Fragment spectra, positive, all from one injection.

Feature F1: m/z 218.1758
58.0653: I = 33 C3H8N+ (C8H16O3 lost) | 59.0493: I = 74 C3H7O+ (C8H17NO2 lost) | 70.0651: I = 28 C4H8N+ (C7H16O3 lost) | 78.0550: I = 38 C2H8NO2+ (C9H16O lost) | 98.0967: I = 109 C6H12N+ (C5H12O3 lost) | 100.1124: I = 31 C6H14N+ (C5H10O3 lost) | 111.0442: I = 25 C6H7O2+ (C5H17NO lost) | 114.0916: I = 34 C6H12NO+ (C5H12O2 lost) | 116.1072: I = 27 C6H14NO+ (C5H10O2 lost) | 118.0864: I = 140 C5H12NO2+ (C6H12O lost) | 126.0550: I = 32 | 138.0549: I = 27 | 140.0703: I = 29 | 156.1384: I = 324 C9H18NO+ (C2H6O2 lost) | 158.0810: I = 29 | 160.1331: I = 55 C8H18NO2+ (C3H6O lost) | 174.0542: I = 32 | 182.0811: I = 36 | 200.0915: I = 47 | 200.1277: I = 78 | 200.1644: I = 36 C11H22NO2+ (H2O lost) | 218.1752: I = 1000 C11H24NO3+ (precursor).
Best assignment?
C11H24NO3+; most likely C11H23NO3 as [M+H]+. No structure assigned. RT 1.1 min.

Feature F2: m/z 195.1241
54.0341: I = 47 C3H4N+ (C6H11N3O lost) | 72.0444: I = 29 | 89.0599: I = 56 | 109.9590: I = 23 | 125.0709: I = 32 | 135.0443: I = 21 | 136.0480: I = 29 | 136.0869: I = 1000 C7H10N3+ (C2H5NO lost) | 149.0598: I = 24 | 149.0711: I = 21 | 154.0975: I = 385 C7H12N3O+ (C2H3N lost) | 167.0814: I = 25 | 177.0660: I = 28 | 177.1017: I = 22 | 195.1219: I = 134 C9H15N4O+ (precursor).
Which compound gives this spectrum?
Ion formula C9H15N4O+; adduct and structure open. RT 1.2 min.

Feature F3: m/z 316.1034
149.0604: I = 107 C9H9O2+ (C4H9NO6 lost) | 163.0752: I = 104 C10H11O2+ (C3H7NO6 lost) | 179.0699: I = 106 C10H11O3+ (C3H7NO5 lost) | 191.0704: I = 181 C11H11O3+ (C2H7NO5 lost) | 193.0495: I = 131 C10H9O4+ (C3H9NO4 lost) | 207.0658: I = 159 C11H11O4+ (C2H7NO4 lost) | 217.0502: I = 171 C12H9O4+ (CH9NO4 lost) | 217.0859: I = 184 | 235.0607: I = 487 C12H11O5+ (CH7NO3 lost) | 235.0974: I = 197 | 252.0874: I = 165 C12H14NO5+ (CH2O2 + H2O lost) | 253.0702: I = 546 C12H13O6+ (CH5NO2 lost) | 263.0546: I = 377 C13H11O6+ (2 H2O + NH3 lost) | 263.0905: I = 220 | 270.0979: I = 130 C12H16NO6+ (CH2O2 lost) | 280.0831: I = 144 C13H14NO6+ (2 H2O lost) | 281.0663: I = 1000 C13H13O7+ (H2O + NH3 lost) | 281.1023: I = 389 | 298.0932: I = 273 C13H16NO7+ (H2O lost) | 299.0769: I = 812 C13H15O8+ (NH3 lost) | 299.1130: I = 348 | 316.1045: I = 335 C13H18NO8+ (precursor).
Identity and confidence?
Ion formula C13H18NO8+; adduct and structure open. RT 1.6 min.

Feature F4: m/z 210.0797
72.0444: I = 69 C3H6NO+ (C4H10O3S lost) | 74.9899: I = 23 | 77.0056: I = 33 | 116.0708: I = 1000 C5H10NO2+ (C2H6O2S lost) | 121.0319: I = 460 C4H9O2S+ (C3H7NO2 lost) | 138.0912: I = 101 | 164.0701: I = 21 | 192.0650: I = 54 | 210.0762: I = 75.
Annotation?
C7H16NO4S+; most likely C7H15NO4S as [M+H]+. No structure assigned. RT 2.3 min.

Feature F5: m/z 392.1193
149.0235: I = 892 C8H5O3+ | 150.0269: I = 397 | 167.0337: I = 197 C8H7O4+ | 205.0490: I = 202 C11H9O4+ (C4H13NO7 lost) | 247.0609: I = 292 C13H11O5+ (C2H11NO6 lost) | 251.0550: I = 206 C12H11O6+ (C3H11NO5 lost) | 265.0710: I = 334 C13H13O6+ (C2H9NO5 lost) | 275.0558: I = 185 C14H11O6+ (CH11NO5 lost) | 275.0890: I = 193 | 283.0821: I = 211 C13H15O7+ (C2H7NO4 lost) | 293.0663: I = 614 C14H13O7+ (CH9NO4 lost) | 293.1018: I = 260 | 311.0766: I = 1000 C14H15O8+ (CH7NO3 lost) | 311.1128: I = 260 | 321.0673: I = 321 C11H15NO10+• | 321.0976: I = 309 | 329.0873: I = 348 C14H17O9+ (CH5NO2 lost) | 339.0713: I = 960 C15H15O9+ (2 H2O + NH3 lost) | 339.1082: I = 450 | 357.0816: I = 928 C15H17O10+ (H2O + NH3 lost) | 357.1194: I = 296 | 375.0903: I = 214 C15H19O11+ (NH3 lost).
What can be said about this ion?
Ion formula C15H22NO11+; adduct and structure open. RT 2.5 min.

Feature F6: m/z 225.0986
93.0701: I = 24 | 135.0806: I = 20 | 137.0599: I = 31 | 151.0755: I = 24 | 161.0599: I = 22 | 165.0544: I = 38 | 165.0771: I = 29 | 166.0583: I = 39 | 179.0699: I = 54 | 179.0925: I = 124 C8H11N4O+ (CH2O2 lost) | 207.0876: I = 1000 C9H11N4O2+ (H2O lost) | 225.0980: I = 352 C9H13N4O3+ (precursor).
Annotation?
C9H13N4O3+; most likely C9H12N4O3 as [M+H]+. No structure assigned. RT 2.6 min.

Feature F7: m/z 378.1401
125.0595: I = 166 C7H9O2+ | 167.0705: I = 164 C9H11O3+ | 174.1490: I = 190 C9H20NO2+ | 181.0854: I = 168 C10H13O3+ (C5H11NO7 lost) | 209.0800: I = 181 C11H13O4+ (C4H11NO6 lost) | 233.0816: I = 236 C13H13O4+ (C2H11NO6 lost) | 235.0969: I = 205 C13H15O4+ (C2H9NO6 lost) | 237.0756: I = 207 C12H13O5+ (C3H11NO5 lost) | 251.0913: I = 302 C13H15O5+ (C2H9NO5 lost) | 261.0758: I = 259 C14H13O5+ (CH11NO5 lost) | 279.0867: I = 637 C14H15O6+ (CH9NO4 lost) | 283.0809: I = 172 C13H15O7+ (C2H9NO3 lost) | 297.0611: I = 224 C13H13O8+ (C2H11NO2 lost) | 297.0974: I = 754 C14H17O7+ (CH7NO3 lost) | 307.0815: I = 395 C15H15O7+ (H9NO3 lost) | 307.1182: I = 246 | 315.1075: I = 220 C14H19O8+ (CH5NO2 lost) | 325.0922: I = 1000 C15H17O8+ (2 H2O + NH3 lost) | 325.1289: I = 304 | 343.1024: I = 967 C15H19O9+ (H2O + NH3 lost) | 343.1387: I = 194 | 361.1134: I = 164 C15H21O10+ (NH3 lost).
Identity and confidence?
C15H24NO10+; most likely C15H20O10 as [M+NH4]+. No structure assigned. RT 2.9 min.

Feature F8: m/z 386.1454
74.0965: I = 135 | 87.0443: I = 254 C4H7O2+ | 130.1591: I = 379 | 231.1024: I = 144 C14H15O3+ (C3H9NO6 lost) | 259.0977: I = 207 C15H15O4+ (C2H9NO5 lost) | 277.1079: I = 148 C15H17O5+ (C2H7NO4 lost) | 287.0918: I = 307 C16H15O5+ (CH9NO4 lost) | 287.1279: I = 136 | 305.1025: I = 546 C16H17O6+ (CH7NO3 lost) | 305.1385: I = 153 | 315.0869: I = 161 C17H15O6+ (H9NO3 lost) | 315.1169: I = 161 | 323.1133: I = 286 C16H19O7+ (CH5NO2 lost) | 333.0604: I = 158 | 333.0978: I = 524 C17H17O7+ (2 H2O + NH3 lost) | 333.1342: I = 328 | 351.0708: I = 191 | 351.1081: I = 1000 C17H19O8+ (H2O + NH3 lost) | 351.1452: I = 317 | 369.1186: I = 499 C17H21O9+ (NH3 lost) | 369.1563: I = 146 | 386.1412: I = 210 C17H24NO9+ (precursor).
What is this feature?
C17H24NO9+; most likely C17H20O9 as [M+NH4]+. No structure assigned. RT 3.1 min.

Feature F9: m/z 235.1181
55.0545: I = 73 C4H7+ (C6H12O6 lost) | 83.0493: I = 98 C5H7O+ (C5H12O5 lost) | 85.0649: I = 28 | 89.0599: I = 109 C4H9O2+ (C6H10O4 lost) | 101.0601: I = 348 C5H9O2+ (C5H10O4 lost) | 107.0706: I = 74 C4H11O3+ (C6H8O3 lost) | 111.0444: I = 535 C6H7O2+ (C4H12O4 lost) | 129.0547: I = 243 C6H9O3+ (C4H10O3 lost) | 147.0654: I = 88 C6H11O4+ (C4H8O2 lost) | 147.0806: I = 50 | 155.0704: I = 424 C8H11O3+ (C2H8O3 lost) | 161.0600: I = 26 | 161.0961: I = 57 | 173.0809: I = 1000 C8H13O4+ (C2H6O2 lost) | 175.0752: I = 61 | 175.1119: I = 35 | 189.0903: I = 103 | 193.0849: I = 30 | 199.0962: I = 60 C10H15O4+ (2 H2O lost) | 207.1002: I = 28 | 217.0487: I = 25 | 217.1072: I = 593 C10H17O5+ (H2O lost).
What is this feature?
C10H19O6+; most likely C10H18O6 as [M+H]+. No structure assigned. RT 3.2 min.
Chance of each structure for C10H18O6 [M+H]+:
0.10 6-[2-(2-hydroxyethoxy)ethoxy]-6-oxohexanoic acid, O=C(O)CCCCC(=O)OCCOCCO
0.07 bis(2-hydroxyethyl) hexanedioate, O=C(CCCCC(=O)OCCO)OCCO
0.83 something else

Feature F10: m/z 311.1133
89.0599: I = 281 C4H9O2+ | 159.0803: I = 307 C11H11O+ (C4H8O6 lost) | 161.0962: I = 281 C11H13O+ (C4H6O6 lost) | 163.0753: I = 338 C10H11O2+ (C5H8O5 lost) | 177.0908: I = 331 C11H13O2+ (C4H6O5 lost) | 191.1066: I = 301 C12H15O2+ (C3H4O5 lost) | 201.0910: I = 330 C13H13O2+ (C2H6O5 lost) | 203.1065: I = 273 C13H15O2+ (C2H4O5 lost) | 205.0858: I = 538 C12H13O3+ (C3H6O4 lost) | 219.1015: I = 563 C13H15O3+ (C2H4O4 lost) | 229.0867: I = 342 C14H13O3+ (CH6O4 lost) | 233.0811: I = 314 C13H13O4+ (C2H6O3 lost) | 233.1174: I = 298 C14H17O3+ (CH2O4 lost) | 247.0969: I = 870 C14H15O4+ (CH2O2 + H2O lost) | 247.1331: I = 323 | 251.0908: I = 299 C13H15O5+ (C2H4O2 lost) | 265.1067: I = 756 C14H17O5+ (CH2O2 lost) | 275.0920: I = 627 C15H15O5+ (2 H2O lost) | 275.1282: I = 414 | 293.1028: I = 1000 C15H17O6+ (H2O lost) | 293.1388: I = 460 | 311.1130: I = 953 C15H19O7+ (precursor).
Best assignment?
Ion formula C15H19O7+; adduct and structure open. RT 3.4 min.

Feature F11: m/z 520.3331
87.0443: I = 100 C4H7O2+ | 89.0599: I = 1000 C4H9O2+ | 99.0444: I = 20 | 130.1588: I = 87 | 131.0705: I = 35 | 133.0860: I = 605 C6H13O3+ | 177.1122: I = 188 C8H17O4+ | 221.1396: I = 43 C10H21O5+ | 283.1768: I = 26 | 459.2788: I = 26 | 503.3068: I = 169 C22H47O12+ (NH3 lost) | 520.3358: I = 25 C22H50NO12+ (precursor).
What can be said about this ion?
Ion formula C22H50NO12+; adduct and structure open. Class: Organooxygen compounds. RT 3.6 min.

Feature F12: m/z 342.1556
74.0965: I = 199 | 87.0442: I = 133 C4H7O2+ | 130.1590: I = 231 | 215.1067: I = 150 C14H15O2+ (C2H9NO5 lost) | 217.1226: I = 125 C14H17O2+ (C2H7NO5 lost) | 219.1021: I = 167 C13H15O3+ (C3H9NO4 lost) | 233.1176: I = 173 C14H17O3+ (C2H7NO4 lost) | 243.1022: I = 213 C15H15O3+ (CH9NO4 lost) | 247.0967: I = 114 C14H15O4+ (C2H9NO3 lost) | 261.1125: I = 464 C15H17O4+ (CH7NO3 lost) | 265.1062: I = 122 C14H17O5+ (C2H7NO2 lost) | 271.0973: I = 114 C16H15O4+ (H9NO3 lost) | 279.1232: I = 389 C15H19O5+ (CH5NO2 lost) | 289.1075: I = 432 C16H17O5+ (2 H2O + NH3 lost) | 289.1436: I = 203 | 307.0821: I = 157 | 307.1182: I = 1000 C16H19O6+ (H2O + NH3 lost) | 307.1544: I = 248 | 325.0920: I = 123 | 325.1289: I = 725 C16H21O7+ (NH3 lost) | 325.1652: I = 109 | 342.1558: I = 231 C16H24NO7+ (precursor).
What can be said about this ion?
Ion formula C16H24NO7+; adduct and structure open. RT 3.6 min.

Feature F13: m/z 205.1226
55.0181: I = 75 C3H3O+ (C10H14O lost) | 87.0443: I = 329 C4H7O2+ (C9H10 lost) | 101.0237: I = 270 | 105.0702: I = 81 C8H9+ (C5H8O2 lost) | 107.0858: I = 125 C8H11+ (C5H6O2 lost) | 119.0856: I = 99 C9H11+ (C4H6O2 lost) | 121.1013: I = 80 C9H13+ (C4H4O2 lost) | 131.0855: I = 145 C10H11+ (C3H6O2 lost) | 135.0803: I = 98 C9H11O+ (C4H6O lost) | 145.1013: I = 228 C11H13+ (C2H4O2 lost) | 147.0807: I = 90 C10H11O+ (C3H6O lost) | 149.0957: I = 69 C10H13O+ (C3H4O lost) | 159.0806: I = 171 C11H11O+ (C2H6O lost) | 159.1169: I = 339 C12H15+ (CH2O2 lost) | 163.0754: I = 97 C10H11O2+ (C3H6 lost) | 163.1117: I = 344 C11H15O+ (C2H2O lost) | 177.0909: I = 139 C11H13O2+ (C2H4 lost) | 177.1274: I = 114 C12H17O+ (CO lost) | 187.0722: I = 78 | 187.0869: I = 67 | 187.1116: I = 219 C13H15O+ (H2O lost) | 205.1221: I = 1000 C13H17O2+ (precursor).
Annotation?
Ion formula C13H17O2+; adduct and structure open. RT 3.9 min.

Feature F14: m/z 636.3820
59.0494: I = 163 C3H7O+ | 73.0285: I = 659 C3H5O2+ | 73.0649: I = 46 C4H9O+ | 83.0496: I = 35 | 87.0442: I = 150 C4H7O2+ | 89.0600: I = 1000 C4H9O2+ | 103.0396: I = 129 C4H7O3+ | 109.0652: I = 46 C7H9O+ | 117.0547: I = 432 C5H9O3+ | 131.0699: I = 52 C6H11O3+ | 133.0858: I = 563 C6H13O3+ | 161.0810: I = 81 C7H13O4+ | 177.1126: I = 233 C8H17O4+ | 193.0869: I = 45 C11H13O3+ | 205.1075: I = 55 C9H17O5+ | 566.1035: I = 40.
Identity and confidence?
C27H58NO15+; most likely C27H54O15 as [M+NH4]+. No structure assigned. RT 4.0 min.
Chance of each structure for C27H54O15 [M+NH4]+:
0.16 O=C(O)CCOCCOCCOCCOCCOCCOCCOCCOCCOCCOCCOCCOCCO
0.11 O=COCCOCCOCCOCCOCCOCCOCCOCCOCCOCCOCCOCCOCCO (in silico)
0.07 COC(=O)COCCOCCOCCOCCOCCOCCOCCOCCOCCOCCOCCOCCO
0.66 something else

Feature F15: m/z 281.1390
107.0859: I = 150 C8H11+ (C7H10O5 lost) | 109.0650: I = 183 C7H9O+ (C8H12O4 lost) | 113.0599: I = 186 C6H9O2+ (C9H12O3 lost) | 119.0857: I = 181 C9H11+ (C6H10O5 lost) | 121.1014: I = 154 C9H13+ (C6H8O5 lost) | 123.0805: I = 243 C8H11O+ (C7H10O4 lost) | 133.1013: I = 191 C10H13+ (C5H8O5 lost) | 147.1170: I = 183 | 161.0961: I = 151 C11H13O+ (C4H8O4 lost) | 165.0907: I = 174 C10H13O2+ (C5H8O3 lost) | 175.1117: I = 349 C12H15O+ (C3H6O4 lost) | 179.1065: I = 198 C11H15O2+ (C4H6O3 lost) | 189.1273: I = 217 C13H17O+ (C2H4O4 lost) | 193.1222: I = 323 C12H17O2+ (C3H4O3 lost) | 203.1064: I = 262 C13H15O2+ (C2H6O3 lost) | 205.0858: I = 230 C12H13O3+ (C3H8O2 lost) | 217.1227: I = 502 C14H17O2+ (CH2O2 + H2O lost) | 221.1173: I = 322 C13H17O3+ (C2H4O2 lost) | 235.1330: I = 662 C14H19O3+ (CH2O2 lost) | 245.1176: I = 339 C15H17O3+ (2 H2O lost) | 263.1275: I = 789 C15H19O4+ (H2O lost) | 281.1381: I = 1000 C15H21O5+ (precursor).
What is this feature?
Level 3: related to the [M+H-H2O]+ ion of artemisinin, CC1CCC2C(C)C(=O)OC3OC4(C)CCC1C32OO4, with +O (+15.9949 Da). That gives C15H21O5+. The link is tentative. RT 4.3 min.

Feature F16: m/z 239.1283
85.0285: I = 191 | 97.0650: I = 80 C6H9O+ (C7H10O3 lost) | 107.0858: I = 107 C8H11+ (C5H8O4 lost) | 109.0651: I = 544 C7H9O+ (C6H10O3 lost) | 109.1014: I = 206 C8H13+ (C5H6O4 lost) | 113.0599: I = 321 | 121.1013: I = 170 C9H13+ (C4H6O4 lost) | 123.0806: I = 154 C8H11O+ (C5H8O3 lost) | 123.1169: I = 79 C9H15+ (C4H4O4 lost) | 133.1011: I = 115 C10H13+ (C3H6O4 lost) | 135.0804: I = 75 C9H11O+ (C4H8O3 lost) | 137.0960: I = 89 C9H13O+ (C4H6O3 lost) | 151.1118: I = 133 C10H15O+ (C3H4O3 lost) | 161.0960: I = 131 C11H13O+ (C2H6O3 lost) | 165.0369: I = 83 | 165.1274: I = 172 C11H17O+ (C2H2O3 lost) | 175.1116: I = 183 C12H15O+ (CH2O2 + H2O lost) | 179.1065: I = 238 C11H15O2+ (C2H4O2 lost) | 193.1222: I = 1000 C12H17O2+ (CH2O2 lost) | 203.1062: I = 130 C13H15O2+ (2 H2O lost) | 221.1175: I = 402 C13H17O3+ (H2O lost) | 239.1278: I = 701 C13H19O4+ (precursor).
Annotation?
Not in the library, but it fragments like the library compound (CC(C(=O)O)=C1CCC2(C)CCC(=O)C(C)C2C1=O) offset by -26.0157 = -C2H2. So [M+H]+ of C13H18O4. The link is tentative. RT 4.5 min.

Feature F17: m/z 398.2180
59.0493: I = 240 C3H7O+ | 74.0965: I = 945 | 109.0651: I = 173 C7H9O+ | 123.0805: I = 149 C8H11O+ | 130.1591: I = 883 | 131.0706: I = 157 C6H11O3+ | 165.0909: I = 144 C10H13O2+ | 289.1435: I = 168 C17H21O4+ (C3H11NO3 lost) | 299.1644: I = 338 C19H23O3+ (CH9NO4 lost) | 303.1599: I = 183 C18H23O4+ (C2H9NO3 lost) | 317.1386: I = 228 C18H21O5+ (C2H11NO2 lost) | 317.1755: I = 408 C19H25O4+ (CH7NO3 lost) | 327.1597: I = 257 C20H23O4+ (H9NO3 lost) | 335.1499: I = 306 C18H23O6+ (C2H9NO lost) | 335.1861: I = 189 C19H27O5+ (CH5NO2 lost) | 345.1322: I = 266 | 345.1703: I = 648 C20H25O5+ (2 H2O + NH3 lost) | 363.1431: I = 582 | 363.1812: I = 1000 C20H27O6+ (H2O + NH3 lost) | 381.1530: I = 359 | 381.1916: I = 465 C20H29O7+ (NH3 lost) | 398.2195: I = 149 C20H32NO7+ (precursor).
What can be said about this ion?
Ion formula C20H32NO7+; adduct and structure open. RT 4.7 min.

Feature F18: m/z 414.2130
74.0965: I = 524 | 95.0495: I = 90 C6H7O+ | 97.0653: I = 129 C6H9O+ | 99.0444: I = 108 C5H7O2+ | 109.0651: I = 94 C7H9O+ | 121.1012: I = 92 C9H13+ | 123.0805: I = 135 C8H11O+ | 130.1591: I = 1000 | 135.0805: I = 88 C9H11O+ | 151.0753: I = 102 C9H11O2+ | 165.0914: I = 88 C10H13O2+ | 315.1594: I = 160 C19H23O4+ (CH9NO4 lost) | 319.1554: I = 103 C18H23O5+ (C2H9NO3 lost) | 333.1700: I = 220 C19H25O5+ (CH7NO3 lost) | 343.1548: I = 121 C20H23O5+ (H9NO3 lost) | 351.1797: I = 129 C19H27O6+ (CH5NO2 lost) | 361.1643: I = 276 C20H25O6+ (2 H2O + NH3 lost) | 361.2028: I = 149 | 379.1360: I = 85 | 379.1748: I = 458 C20H27O7+ (H2O + NH3 lost) | 379.2138: I = 127 | 397.1859: I = 154 C20H29O8+ (NH3 lost).
Annotation?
Ion formula C20H32NO8+; adduct and structure open. RT 4.8 min.

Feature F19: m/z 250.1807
60.0446: I = 284 C2H6NO+ (C13H18O lost) | 191.1429: I = 1000 C13H19O+ (C2H5NO lost) | 250.1803: I = 609 C15H24NO2+ (precursor).
Which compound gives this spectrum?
Ion formula C15H24NO2+; adduct and structure open. RT 4.9 min.

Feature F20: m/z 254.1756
72.0444: I = 105 C3H6NO+ (C11H18O2 lost) | 121.1014: I = 23 | 135.1169: I = 21 | 145.1010: I = 32 | 149.0964: I = 48 C10H13O+ (C4H11NO2 lost) | 163.1118: I = 1000 C11H15O+ (C3H9NO2 lost) | 173.0961: I = 47 C12H13O+ (C2H11NO2 lost) | 191.1066: I = 108 C12H15O2+ (C2H9NO lost) | 218.1539: I = 44 C14H20NO+ (2 H2O lost) | 219.1394: I = 21 | 236.1648: I = 561 C14H22NO2+ (H2O lost) | 237.1493: I = 36 | 254.1747: I = 468 C14H24NO3+ (precursor).
Best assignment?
Ion formula C14H24NO3+; adduct and structure open. RT 5.5 min.

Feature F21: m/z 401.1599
69.0335: I = 115 C4H5O+ | 81.0336: I = 56 C5H5O+ | 83.0493: I = 32 | 85.0285: I = 25 | 91.0544: I = 33 | 105.0702: I = 399 C8H9+ | 111.0443: I = 55 C6H7O2+ | 119.0493: I = 1000 C8H7O+ | 121.0649: I = 38 | 129.0546: I = 46 C6H9O3+ | 147.0652: I = 49 C6H11O4+ | 265.1073: I = 38.
What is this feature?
C22H25O7+; most likely C22H24O7 as [M+H]+. No structure assigned. RT 5.6 min.

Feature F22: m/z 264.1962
57.0702: I = 56 C4H9+ | 58.0654: I = 112 C3H8N+ | 59.0494: I = 399 C3H7O+ | 72.0808: I = 168 C4H10N+ (C12H16O2 lost) | 105.0700: I = 36 | 115.0755: I = 105 C6H11O2+ (C10H15N lost) | 115.1119: I = 104 C7H15O+ (C9H11NO lost) | 145.1009: I = 56 C11H13+ (C5H13NO2 lost) | 159.1169: I = 23 | 187.1113: I = 34 | 205.1223: I = 1000 C13H17O2+ (C3H9N lost) | 223.1331: I = 771 | 247.1909: I = 35 | 264.1985: I = 190 C16H26NO2+ (precursor).
What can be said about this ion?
Ion formula C16H26NO2+; adduct and structure open. RT 6.3 min.

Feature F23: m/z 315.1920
93.0702: I = 26 | 107.0861: I = 26 | 113.0962: I = 24 | 121.0650: I = 33 | 121.1013: I = 40 C9H13+ (C6H14N2O5 lost) | 137.0597: I = 51 C8H9O2+ (C7H18N2O3 lost) | 137.0956: I = 30 | 147.1167: I = 55 C11H15+ (C4H12N2O5 lost) | 149.1323: I = 21 | 151.1117: I = 83 C10H15O+ (C5H12N2O4 lost) | 165.0910: I = 216 C10H13O2+ (C5H14N2O3 lost) | 166.0989: I = 73 | 175.1116: I = 78 C12H15O+ (C3H12N2O4 lost) | 193.1221: I = 160 C12H17O2+ (C3H10N2O3 lost) | 194.1298: I = 21 | 205.1223: I = 30 | 223.1329: I = 67 C13H19O3+ (C2H8N2O2 lost) | 233.1543: I = 23 | 240.1231: I = 218 C12H18NO4+ (C3H9NO lost) | 251.1643: I = 48 | 298.1651: I = 1000 C15H24NO5+ (NH3 lost).
Best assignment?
C15H27N2O5+; most likely C15H23NO5 as [M+NH4]+. No structure assigned. RT 6.4 min.

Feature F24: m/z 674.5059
57.0337: I = 76 C3H5O+ | 59.0493: I = 1000 C3H7O+ | 99.0807: I = 23 | 101.0964: I = 20 | 115.0756: I = 49 C6H11O2+ | 117.0912: I = 479 C6H13O2+ | 175.1328: I = 186 C9H19O3+ | 233.1749: I = 68 C12H25O4+ | 291.2169: I = 21.
What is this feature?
[M+NH4]+ of C33H68O12: PPG (11), CC(O)COC(C)COC(C)COC(C)COC(C)COC(C)COC(C)COC(C)COC(C)COC(C)COC(C)CO. RT 7.0 min.
Chance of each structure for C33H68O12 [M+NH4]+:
0.94 PPG (11), CC(O)COC(C)COC(C)COC(C)COC(C)COC(C)COC(C)COC(C)COC(C)COC(C)COC(C)CO
0.06 something else

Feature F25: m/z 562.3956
57.0701: I = 603 C4H9+ | 74.0965: I = 232 | 87.0442: I = 137 C4H7O2+ | 89.0599: I = 1000 C4H9O2+ | 93.0702: I = 44 C7H9+ | 121.0649: I = 190 C8H9O+ | 130.1590: I = 353 | 131.0702: I = 58 C6H11O3+ | 133.0858: I = 632 C6H13O3+ | 135.0812: I = 41 C9H11O+ | 147.0805: I = 72 C10H11O+ | 149.0960: I = 54 C10H13O+ | 165.0910: I = 192 C10H13O2+ | 177.1121: I = 203 C8H17O4+ | 191.1073: I = 46 C12H15O2+ | 209.1168: I = 69 C12H17O3+ | 219.1750: I = 259 C15H23O+ | 263.2010: I = 364 C17H27O2+ | 307.2264: I = 87 C19H31O3+ | 447.2577: I = 76 C22H39O9+ (C7H17N lost) | 545.3676: I = 299 C29H53O9+ (NH3 lost) | 562.3999: I = 162 C29H56NO9+ (precursor).
Best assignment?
Ion formula C29H56NO9+; adduct and structure open. RT 7.9 min.

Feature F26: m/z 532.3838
57.0701: I = 543 C4H9+ | 58.0734: I = 132 | 87.0442: I = 100 C4H7O2+ | 89.0598: I = 1000 | 90.0632: I = 252 | 121.0648: I = 284 C8H9O+ | 122.0682: I = 146 | 133.0858: I = 538 | 134.0892: I = 213 | 165.0909: I = 176 C10H13O2+ | 166.0943: I = 125 | 177.1121: I = 129 | 178.1155: I = 86 | 233.1901: I = 124 C16H25O+ | 234.1935: I = 141 | 235.1965: I = 99 | 277.2161: I = 133 C18H29O2+ | 278.2196: I = 186 | 279.2227: I = 165 | 404.2355: I = 119 | 405.2380: I = 220 | 517.3632: I = 500.
Identity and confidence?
Ion formula C28H54NO8+; adduct and structure open. RT 8.3 min.

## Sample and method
Organism listed for the study: Cyanobacteria
Instrument: Q Exactive
Preparation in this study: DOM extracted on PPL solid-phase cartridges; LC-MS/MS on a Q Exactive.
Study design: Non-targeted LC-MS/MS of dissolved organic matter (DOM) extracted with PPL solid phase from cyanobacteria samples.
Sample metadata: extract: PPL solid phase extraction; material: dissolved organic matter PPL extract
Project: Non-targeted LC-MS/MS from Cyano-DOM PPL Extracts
